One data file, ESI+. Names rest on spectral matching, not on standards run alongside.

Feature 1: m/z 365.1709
110.0714 3
114.0915 19 C6H12NO+
115.0949 2
120.0809 11 C8H10N+
128.1072 5 C7H14NO+
129.1020 3
130.0864 100 C6H12NO2+
131.0896 4
137.0460 4
154.0840 9
162.0918 4 C10H12NO+
173.1287 9 C8H17N2O2+
190.0864 11 C11H12NO2+
192.1021 12 C11H14NO2+
205.0953 2
215.1547 3
223.1079 4 C11H15N2O3+
233.0900 8
236.0920 56 C12H14NO4+
237.0954 5
251.1006 16
261.1600 11 C15H21N2O2+
262.1638 3
265.1176 3
273.1601 3
301.0862 9
301.1554 5 C17H21N2O3+ loss of CH2O2 + H2O
302.1604 7
319.0978 4
319.1657 12 C17H23N2O4+ loss of CH2O2
320.1139 3
320.1697 3
347.1215 3
347.1606 31 C18H23N2O5+ loss of H2O
348.1642 4
365.1710 17 precursor
C18H25N2O6+; most likely C18H24N2O6 as [M+H]+. No structure assigned. Estimated probability 0.74. tR 2.8 min.

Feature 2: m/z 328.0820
105.0337 3
116.0708 5
118.0864 5
128.1071 8
132.1023 3
152.1072 3
158.0967 10
169.0974 6
169.1338 7
170.0814 3
171.0767 6
194.0967 29 C14H12N+
197.1287 5
198.0762 3
208.1336 6
210.0916 26 C14H12NO+
211.1080 17
212.0922 3
214.0868 4
220.0762 5 C15H10NO+
226.0503 4
236.0710 6 C15H10NO2+ loss of C2H4O4
238.0865 3
254.0816 29 C15H12NO3+ loss of C2H2O3
255.0851 2
264.0661 3
264.1236 5
266.0816 16 C16H12NO3+ loss of CH2O3
282.0766 27 C16H12NO4+ loss of CH2O2
282.1341 8
283.0804 3
300.0871 100 C16H14NO5+ loss of CO
301.0905 10
310.0714 65 C17H12NO5+ loss of H2O
311.0750 5
328.0821 36 precursor
C17H14NO6+; most likely C17H13NO6 as [M+H]+. No structure assigned. Estimated probability 0.86. tR 2.8 min.

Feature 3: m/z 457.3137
112.0871 1 C5H10N3+
115.0866 1 C5H11N2O+
116.0708 1 C5H10NO2+
120.0810 1
129.1022 1
132.1021 1
142.1230 1 C8H16NO+
156.1135 5 C7H14N3O+
157.1089 1
158.0927 6 C6H12N3O2+
170.1178 1 C9H16NO2+
175.1192 22 C6H15N4O2+
176.1227 1
184.0970 1
211.1080 3 C10H15N2O3+
212.0922 1 C10H14NO4+
227.1031 1
228.1713 1
229.1548 2 C11H21N2O3+
253.1663 1
271.1768 18 C12H23N4O3+
272.1809 1
283.2017 2 C15H27N2O3+
288.2033 1 C12H26N5O3+
312.1343 1
326.1352 1
415.2927 1
439.3030 2 C21H39N6O4+ loss of H2O
457.3138 100 precursor
C21H41N6O5+; most likely C21H40N6O5 as [M+H]+. No structure assigned. Estimated probability 0.99. tR 3.1 min.

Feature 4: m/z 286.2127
120.0809 4 C8H10N+
128.1071 86 C7H14NO+
129.1104 3
131.1181 100 C6H15N2O+
132.1214 3
154.0865 2
156.1022 31 C8H14NO2+
157.1058 1
197.1287 5 C10H17N2O2+ loss of C4H11NO
213.0660 2
240.1027 3
245.1289 6
259.0717 5
268.0967 2
269.1864 4 C14H25N2O3+ loss of NH3
Ion formula C14H28N3O3+; adduct and structure open. Class: Carboxylic acids and derivatives. Estimated probability 0.99. tR 3.2 min.

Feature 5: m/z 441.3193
141.1137 3 C6H13N4+
170.1179 1 C9H16NO2+
183.1494 1
184.0971 4
195.1494 2 C11H19N2O+
211.1442 1
212.0921 35
212.1760 7 C11H22N3O+
213.0954 2
283.2019 3 C15H27N2O3+
325.1761 2
381.2866 24 C20H37N4O3+ loss of CH4N2O
382.2901 3
423.3084 100 C21H39N6O3+ loss of H2O
424.3115 16
441.3190 19 precursor
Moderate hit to Leupeptin Pr-LL, CCC(=O)NC(CC(C)C)C(=O)NC(CC(C)C)C(=O)NC(C=O)CCCN=C(N)N; C21H40N6O4 as [M+H]+. The formula is firmer than the structure. Belongs to Organic acids and derivatives / Carboxylic acids and derivatives. tR 3.5 min.

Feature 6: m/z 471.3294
110.0715 1 C5H8N3+
112.0872 1 C5H10N3+
115.0867 2 C5H11N2O+
116.0708 2 C5H10NO2+
120.0809 2 C8H10N+
129.1024 1
132.1021 2 C6H14NO2+
156.1134 5 C7H14N3O+
156.1386 1 C9H18NO+
157.1089 1 C6H13N4O+
158.0928 3 C6H12N3O2+
166.0867 1 C9H12NO2+
169.1340 1 C9H17N2O+
175.1193 23 C6H15N4O2+
183.1136 1 C9H15N2O2+
184.0974 1 C9H14NO3+
184.1335 2 C10H18NO2+
197.1288 1 C10H17N2O2+
199.1082 1 C9H15N2O3+
201.1235 1 C9H17N2O3+
210.0767 2 C10H12NO4+
212.0921 3 C10H14NO4+
213.1237 2 C10H17N2O3+
215.1396 2 C10H19N2O3+
216.1430 1
227.1035 1
229.1553 3 C11H21N2O3+
241.1187 3 C11H17N2O4+
247.1295 1
271.1771 19 C12H23N4O3+
272.1808 1
288.2038 2 C12H26N5O3+
297.2180 2 C16H29N2O3+
312.1920 1 C15H26N3O4+
453.3185 1 C22H41N6O4+ loss of H2O
471.3299 100 precursor
C22H43N6O5+; most likely C22H42N6O5 as [M+H]+. No structure assigned. Estimated probability 0.96. tR 3.5 min.

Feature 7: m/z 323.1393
118.0653 1
120.0810 2
124.0871 3
128.1072 13
129.1105 1
130.0654 5 C9H8N+
132.0809 92 C9H10N+
133.0842 4
150.0916 2
156.1023 2
158.0604 4
167.1545 1
169.0762 1
174.0790 2
178.0865 77 C10H12NO2+
179.0899 4
195.1496 1
212.1758 3
219.0770 1
220.1125 100 C16H14N+
221.1158 9
227.1187 1
237.1707 1
254.1979 16
255.2018 2
259.1232 3
277.1340 48 C18H17N2O+ loss of CH2O2
278.1373 5
300.1355 1
305.1289 45 C19H17N2O2+ loss of H2O
306.1324 6
323.1393 14 precursor
C19H19N2O3+; most likely C19H18N2O3 as [M+H]+. No structure assigned. Estimated probability 0.89. tR 3.5 min.
Chance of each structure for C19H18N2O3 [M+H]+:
- 19% O=C(CNC(Cc1ccccc1)C(=O)O)c1c[nH]c2ccccc12 (in silico)
- 81% other

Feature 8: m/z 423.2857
101.0710 12 C4H9N2O+
102.0551 17 C4H8NO2+
107.0856 7 C8H11+
111.0804 6 C7H11O+
115.0755 6 C6H11O2+
120.0808 11 C8H10N+
121.1011 9 C9H13+
123.0804 10 C8H11O+
129.0660 100 C5H9N2O2+
130.0501 77 C5H8NO3+
133.1011 6 C10H13+
135.1168 6 C10H15+
145.1014 5 C11H13+
147.0766 96 C5H11N2O3+
147.1170 8 C11H15+
149.1326 6 C11H17+
151.1120 22 C10H15O+
161.1329 19 C12H17+
163.1119 14 C11H15O+
165.1280 15 C11H17O+
170.1179 17 C9H16NO2+
175.1482 11 C13H19+
179.1433 17 C12H19O+
196.1695 7 C12H22NO+
231.2111 6 C17H27+
241.1950 14 C18H25+
249.1023 5
259.2060 31 C18H27O+
260.2099 6
276.2332 6 C18H30NO+
277.2166 96 C18H29O2+
278.2197 10
281.1501 9 C14H21N2O4+
294.2432 25 C18H32NO2+
360.2541 10 C22H34NO3+ loss of CH5NO2
378.2643 10 C22H36NO4+ loss of CH3NO
C23H39N2O5+; most likely C23H38N2O5 as [M+H]+. No structure assigned. Class: Carboxylic acids and derivatives. Estimated probability 0.96. tR 4.0 min.

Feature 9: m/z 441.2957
101.0711 10 C4H9N2O+
102.0551 16 C4H8NO2+
109.1012 4
113.0963 4
121.1013 4 C9H13+
129.0660 100 C5H9N2O2+
130.0501 64 C5H8NO3+
135.1169 6 C10H15+
139.1119 6 C9H15O+
147.0766 74 C5H11N2O3+
147.1170 4 C11H15+
149.1326 6 C11H17+
155.1069 9 C9H15O2+
161.1325 4
165.1275 9 C11H17O+
170.1178 5 C9H16NO2+
172.1334 6 C9H18NO2+
173.1176 7 C9H17O3+
179.1431 3
184.1335 3
195.1381 5 C12H19O2+
212.0921 14 C10H14NO4+
231.2117 3
241.1955 5 C18H25+
249.2216 4
256.1550 5 C13H22NO4+
259.2062 9 C18H27O+
277.2167 64 C18H29O2+
278.2201 11
281.1502 4
283.1656 4 C14H23N2O4+
284.1496 10 C14H22NO5+
294.2432 19 C18H32NO2+
295.2274 9 C18H31O3+
301.1761 5 C14H25N2O5+
378.2648 7 C22H36NO4+ loss of CH5NO2
C23H41N2O6+; most likely C23H40N2O6 as [M+H]+. No structure assigned. Estimated probability 0.96. tR 4.1 min.

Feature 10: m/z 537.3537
101.0711 6 C4H9N2O+
102.0551 10 C4H8NO2+
121.1014 2
129.0660 100 C5H9N2O2+
130.0501 49 C5H8NO3+
147.0766 91 C5H11N2O3+
148.0797 2
159.1173 3
161.1328 4
199.1483 2
209.1327 2
213.1644 2
227.1430 2
229.1186 2
309.2581 3
319.2425 14
320.2462 2
337.2530 41
338.2561 5
354.2795 2
355.2637 26 C24H35O2+
356.2668 2
372.2900 5 C24H38NO2+
373.2740 2
438.3018 2
456.3114 7 C28H42NO4+ loss of CH7NO3
465.3119 3
466.2950 7 C29H40NO4+ loss of H9NO3
483.3225 26 C29H43N2O4+ loss of 3 H2O
484.3046 26 C29H42NO5+ loss of 2 H2O + NH3
485.3099 5
501.3329 52 C29H45N2O5+ loss of 2 H2O
502.3383 10
519.3435 11 C29H47N2O6+ loss of H2O
520.3478 3
537.3556 3 precursor
C29H49N2O7+; most likely C29H48N2O7 as [M+H]+. No structure assigned. Estimated probability 0.92. tR 4.5 min.

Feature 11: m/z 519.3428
101.0711 11 C4H9N2O+
102.0552 3
109.0650 1
109.1013 1
121.1013 1
123.0806 2
129.0660 100 C5H9N2O2+
130.0500 94 C5H8NO3+
131.0532 3
147.0766 91 C5H11N2O3+
148.0800 2
227.1434 2
271.2061 1
288.1231 2
309.2586 1
319.2423 2
337.2531 13 C24H33O+
338.2562 3
355.2637 56 C24H35O2+
356.2670 9
372.2893 3
373.2742 8 C24H37O3+
374.2769 2
390.3013 8 C24H40NO3+
391.3037 1
438.3008 1
483.3217 3
484.3058 5 C29H42NO5+ loss of H2O + NH3
501.3328 7 C29H45N2O5+ loss of H2O
502.3377 1
519.3436 10 precursor
Ion formula C29H47N2O6+; adduct and structure open. Class: Steroids and steroid derivatives. Estimated probability 1.00. tR 4.9 min.

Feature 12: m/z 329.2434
101.0711 6 C4H9N2O+
102.0551 2 C4H8NO2+
109.1014 4 C8H13+
129.0660 47 C5H9N2O2+
130.0500 100 C5H8NO3+
131.0533 3
147.0766 41 C5H11N2O3+
148.0798 1
183.1746 5 C12H23O+
200.2011 13 C12H26NO+
311.2333 1 C17H31N2O3+ loss of H2O
312.2176 1 C17H30NO4+ loss of NH3
Level 2: C17H32N2O4 | [M+H]+ | C(CCCCCCCC)CCC(=O)NC(CCC(N)=O)C(=O)O Chain isomers are possible. tR 6.2 min.

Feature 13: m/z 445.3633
123.0806 1
129.1023 100
130.1056 4
186.1127 2
203.1393 1
204.1235 1
221.1499 2
299.2589 2
335.3062 10 C21H39N2O+
336.3095 2
353.3167 22 C21H41N2O2+ loss of C3H8O3
354.3198 4
427.3535 13 C24H47N2O4+ loss of H2O
428.3568 1
445.3641 14 precursor
C24H49N2O5+ fits the precursor and fragments; [M+H]+ of C24H48N2O5. Structure not assigned. tR 6.2 min.

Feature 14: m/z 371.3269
101.1075 2
112.0757 1
129.1024 100
130.0864 29 C6H12NO2+
131.0898 1
147.1130 35 C6H15N2O2+
308.2952 4 C20H38NO+ loss of CH5NO2
335.3061 6 C21H39N2O+ loss of 2 H2O
353.3167 7 C21H41N2O2+ loss of H2O
354.3008 5 C21H40NO3+ loss of NH3
354.3204 1
371.3273 95 precursor
Ion formula C21H43N2O3+; adduct and structure open. Class: Carboxylic acids and derivatives. Estimated probability 1.00. tR 6.4 min.

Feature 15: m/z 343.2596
101.0711 6 C4H9N2O+
102.0551 2
109.1014 4 C8H13+
123.0806 2
123.1169 3
129.0660 48 C5H9N2O2+
130.0501 100 C5H8NO3+
131.0535 3
147.0766 40 C5H11N2O3+
148.0801 1
214.2168 12 C13H28NO+
325.2495 2
343.2604 1 precursor
C18H35N2O4+; most likely C18H34N2O4 as [M+H]+. No structure assigned. Class: Carboxylic acids and derivatives. Estimated probability 0.99. tR 6.6 min.

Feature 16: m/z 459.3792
119.0857 3
123.0419 1
123.0805 2
129.1024 100
130.1057 3
186.1131 2
204.1234 2
221.1501 2
313.2740 3
349.3219 10 C22H41N2O+
350.3252 1
367.3325 18 C22H43N2O2+ loss of C3H8O3
368.3359 3
441.3694 11 C25H49N2O4+ loss of H2O
442.3722 1
459.3797 12 precursor
C25H51N2O5+; most likely C25H50N2O5 as [M+H]+. No structure assigned. Estimated probability 0.99. tR 6.7 min.
Chance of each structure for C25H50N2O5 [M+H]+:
- 11% CCCCCCCCCCCCCCCC(=O)NC(CCCCN)C(=O)OCC(O)CO (in silico)
- 89% other

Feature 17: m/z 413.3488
109.0649 1 C7H9O+
109.1012 1 C8H13+
112.0870 1 C5H10N3+
113.0599 1 C6H9O2+
113.0712 1 C5H9N2O+
115.0868 3 C5H11N2O+
116.0707 1 C5H10NO2+
121.0627 1
123.0416 3
123.0806 2 C8H11O+
125.0597 1 C7H9O2+
137.0573 1
137.0963 1 C9H13O+
158.0927 7 C6H12N3O2+
175.1192 5 C6H15N4O2+
179.1065 1 C11H15O2+
203.7751 1
209.0781 3
223.0938 3
283.1156 1
353.3167 1 C21H41N2O2+ loss of CH4N2O
354.2999 4 C21H40NO3+ loss of CH5N3
367.0107 1
395.3396 1 C22H43N4O2+ loss of H2O
396.3227 10 C22H42N3O3+ loss of NH3
397.3263 2
397.4734 1
413.3492 100 precursor
C22H45N4O3+; most likely C22H44N4O3 as [M+H]+. No structure assigned. Class: Carboxylic acids and derivatives. Estimated probability 0.98. tR 6.9 min.
Chance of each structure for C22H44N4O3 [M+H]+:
- 16% C16:0 N-Acyl Arginine, CCCCCCCCCCCCCCCC(=O)NC(CCCN=C(N)N)C(=O)O
- 84% other

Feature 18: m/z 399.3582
101.0598 2
101.1075 1
107.0857 1
109.1014 2
111.0805 1
112.0758 1
113.0599 2
115.0755 1
121.1011 1
123.0419 2
123.0807 4 C8H11O+
123.1169 1
125.0965 1
129.1023 96
130.0865 29 C6H12NO2+
131.0899 1
137.0574 2
137.0962 1
139.0755 2
141.0913 1
147.1129 37 C6H15N2O2+
149.0963 1
161.1330 1
169.0858 2
179.1065 1
195.1011 1
209.0793 1
296.2943 1
336.3261 3
363.3367 5 C23H43N2O+ loss of 2 H2O
381.3477 6 C23H45N2O2+ loss of H2O
382.3315 4
399.3587 100 precursor
C23H47N2O3+; most likely C23H46N2O3 as [M+H]+. No structure assigned. Class: Carboxylic acids and derivatives. Estimated probability 0.99. tR 7.0 min.

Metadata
Species: Streptomyces sp. BK038
MS platform: Q Exactive
Method: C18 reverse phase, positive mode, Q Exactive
Medium: R2A
Material: culture supernatant
Strain: Streptomyces sp. BK038
Extract: methanol-water (1:1)
Project: Populus trees 153 microbial isolates
Tags: Populus tree, Plant-microbiome
Accession: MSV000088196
